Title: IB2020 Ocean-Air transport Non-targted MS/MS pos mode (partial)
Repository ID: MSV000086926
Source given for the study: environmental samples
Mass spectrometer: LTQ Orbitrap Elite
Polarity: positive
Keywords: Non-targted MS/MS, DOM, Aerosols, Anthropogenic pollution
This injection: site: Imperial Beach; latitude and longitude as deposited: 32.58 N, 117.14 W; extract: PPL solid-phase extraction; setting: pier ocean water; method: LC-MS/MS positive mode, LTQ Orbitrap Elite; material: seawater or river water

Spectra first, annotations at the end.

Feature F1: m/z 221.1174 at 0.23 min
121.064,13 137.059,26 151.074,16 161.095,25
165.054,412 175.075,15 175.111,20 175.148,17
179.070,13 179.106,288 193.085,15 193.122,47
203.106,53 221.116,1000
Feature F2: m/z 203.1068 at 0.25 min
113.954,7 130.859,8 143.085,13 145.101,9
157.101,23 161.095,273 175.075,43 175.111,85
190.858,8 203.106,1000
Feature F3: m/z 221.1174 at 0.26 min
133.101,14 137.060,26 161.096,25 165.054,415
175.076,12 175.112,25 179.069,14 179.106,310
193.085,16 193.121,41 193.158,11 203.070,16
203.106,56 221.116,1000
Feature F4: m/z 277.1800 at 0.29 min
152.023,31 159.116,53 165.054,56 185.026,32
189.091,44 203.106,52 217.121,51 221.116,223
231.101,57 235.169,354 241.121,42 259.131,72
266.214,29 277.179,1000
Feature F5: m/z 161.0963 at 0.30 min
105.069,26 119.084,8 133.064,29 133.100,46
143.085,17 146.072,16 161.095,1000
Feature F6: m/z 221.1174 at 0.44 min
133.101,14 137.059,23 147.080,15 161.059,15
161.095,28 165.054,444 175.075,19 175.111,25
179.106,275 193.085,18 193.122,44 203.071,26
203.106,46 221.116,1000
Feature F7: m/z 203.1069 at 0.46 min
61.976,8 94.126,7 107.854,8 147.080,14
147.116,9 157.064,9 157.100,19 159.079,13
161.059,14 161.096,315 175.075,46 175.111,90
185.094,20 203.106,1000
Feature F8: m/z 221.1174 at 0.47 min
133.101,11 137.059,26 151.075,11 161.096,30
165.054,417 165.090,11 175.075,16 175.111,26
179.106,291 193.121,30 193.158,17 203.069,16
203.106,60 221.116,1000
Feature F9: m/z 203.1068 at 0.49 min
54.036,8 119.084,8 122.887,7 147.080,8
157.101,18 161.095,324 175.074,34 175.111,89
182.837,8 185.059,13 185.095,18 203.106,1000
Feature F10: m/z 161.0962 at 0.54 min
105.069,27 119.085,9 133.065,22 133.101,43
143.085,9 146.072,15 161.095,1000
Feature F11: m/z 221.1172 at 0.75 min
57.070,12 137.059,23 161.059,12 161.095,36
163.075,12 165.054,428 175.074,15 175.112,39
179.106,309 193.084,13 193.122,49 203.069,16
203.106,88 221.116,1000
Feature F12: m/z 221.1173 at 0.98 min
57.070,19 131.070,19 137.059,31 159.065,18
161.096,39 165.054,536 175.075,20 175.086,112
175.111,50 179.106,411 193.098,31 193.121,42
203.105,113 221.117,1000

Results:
F1 (221.1174): The ion is C13H17O3+.
F2 (203.1068): The ion is C13H15O2+.
F3 (221.1174): The ion is C13H17O3+.
F4 (277.1800): The ion is C17H25O3+.
Candidates for C17H24O3 [M+H]+, with the chance of each: (2,6-ditert-butyl-4-formylphenyl) acetate, CC(=O)Oc1c(C(C)(C)C)cc(C=O)cc1C(C)(C)C 0.09; 1-(3,5-ditert-butyl-4-hydroxyphenyl)propane-1,2-dione, CC(=O)C(=O)c1cc(C(C)(C)C)c(O)c(C(C)(C)C)c1 0.06; (2,4-ditert-butyl-6-formylphenyl) acetate, CC(=O)Oc1c(C=O)cc(C(C)(C)C)cc1C(C)(C)C 0.04; 3,5-Di-tert-butyl-4-hydroxycinnamic acid, (E)-, CC(C)(C)c1cc(C=CC(=O)O)cc(C(C)(C)C)c1O 0.04; none of these 0.77
F5 (161.0963): The ion is C11H13O+.
F6 (221.1174): The ion is C13H17O3+.
F7 (203.1069): The ion is C13H15O2+.
F8 (221.1174): The ion is C13H17O3+.
F9 (203.1068): The ion is C13H15O2+.
F10 (161.0962): The ion is C11H13O+.
F11 (221.1172): The ion is C13H17O3+.
F12 (221.1173): Tentative composition C13H17O3+.
